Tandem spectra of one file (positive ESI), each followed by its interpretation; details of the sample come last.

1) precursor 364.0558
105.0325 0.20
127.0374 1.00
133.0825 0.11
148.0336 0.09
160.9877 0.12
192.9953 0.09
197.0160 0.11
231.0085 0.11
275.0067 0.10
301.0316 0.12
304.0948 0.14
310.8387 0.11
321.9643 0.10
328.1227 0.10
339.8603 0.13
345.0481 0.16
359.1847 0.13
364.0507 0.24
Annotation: Precursor ion composition C16H12F2N3O3S+; no structure assigned. RT = 1.2 min.
Annotated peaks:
105.0325: C7H5O+
148.0336: C4H7FN3S+
160.9877: C6H3F2OS+
192.9953: C9H5O3S+
231.0085: C13H5F2S+

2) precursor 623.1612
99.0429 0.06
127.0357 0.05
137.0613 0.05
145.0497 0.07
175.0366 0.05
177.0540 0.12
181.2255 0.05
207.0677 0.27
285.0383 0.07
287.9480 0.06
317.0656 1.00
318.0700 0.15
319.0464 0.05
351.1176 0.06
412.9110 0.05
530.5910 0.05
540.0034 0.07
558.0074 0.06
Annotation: The ion is C28H31O16+. (p = 0.97). RT = 3.0 min.
Annotated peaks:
99.0429: C5H7O2+
145.0497: C6H9O4+
177.0540: C10H9O3+
285.0383: C15H9O6+
317.0656: C16H13O7+
319.0464: C15H11O8+

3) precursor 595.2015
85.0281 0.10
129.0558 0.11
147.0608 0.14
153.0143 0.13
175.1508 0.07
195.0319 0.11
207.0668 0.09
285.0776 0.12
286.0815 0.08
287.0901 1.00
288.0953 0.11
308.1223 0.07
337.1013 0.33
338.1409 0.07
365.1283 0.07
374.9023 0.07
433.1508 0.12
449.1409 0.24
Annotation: The ion is C28H35O14+. (p = 0.96). RT = 3.5 min.
Annotated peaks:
85.0281: C4H5O2+
129.0558: C6H9O3+
207.0668: C11H11O4+
285.0776: C16H13O5+
287.0901: C16H15O5+
365.1283: C11H25O13+
433.1508: C22H25O9+
449.1409: C22H25O10+

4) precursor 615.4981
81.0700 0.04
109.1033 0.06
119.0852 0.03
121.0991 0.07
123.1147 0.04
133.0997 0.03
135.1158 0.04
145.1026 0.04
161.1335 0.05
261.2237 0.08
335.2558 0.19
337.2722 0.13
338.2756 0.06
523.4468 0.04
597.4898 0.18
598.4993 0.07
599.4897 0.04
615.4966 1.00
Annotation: Best ion formula, uncertain: C39H67O5+. RT = 12.5 min.
Annotated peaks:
81.0700: C6H9+
119.0852: C9H11+
133.0997: C10H13+
135.1158: C10H15+
161.1335: C12H17+
335.2558: C21H35O3+
337.2722: C21H37O3+
523.4468: C36H59O2+ loss of C3H8O3
597.4898: C39H65O4+ loss of H2O
615.4966: C39H67O5+ precursor

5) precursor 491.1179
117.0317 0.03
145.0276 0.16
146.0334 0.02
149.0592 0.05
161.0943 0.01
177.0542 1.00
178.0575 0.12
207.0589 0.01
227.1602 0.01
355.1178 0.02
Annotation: The ion is C23H23O12+. (p = 0.98). RT = 2.8 min.
Annotated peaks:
145.0276: C9H5O2+
149.0592: C9H9O2+
177.0542: C10H9O3+

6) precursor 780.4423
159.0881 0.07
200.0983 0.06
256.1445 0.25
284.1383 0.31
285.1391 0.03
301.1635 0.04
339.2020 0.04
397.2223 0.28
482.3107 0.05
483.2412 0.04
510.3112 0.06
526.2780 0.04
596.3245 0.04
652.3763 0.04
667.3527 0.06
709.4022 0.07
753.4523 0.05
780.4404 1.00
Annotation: Ion C39H58N9O8+, likely [M+H]+ of C39H57N9O8; structure open. Class: Carboxylic acids and derivatives. (p = 0.93). RT = 4.7 min.
Annotated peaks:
159.0881: C5H11N4O2+
256.1445: C15H18N3O+
667.3527: C33H47N8O7+
709.4022: C36H53N8O7+ loss of C3H5NO
780.4404: C39H58N9O8+ precursor

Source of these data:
Organism or sample type: Citrus sinensis
Acquired on: maXis 4G
Preparation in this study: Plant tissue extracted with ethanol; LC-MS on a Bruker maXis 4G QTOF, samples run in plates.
Genotype: rootstock: Sour Orange
Strain: Parson Brown
Material: Budwood
Hlb disease rating: 4
Health: Sick
Project: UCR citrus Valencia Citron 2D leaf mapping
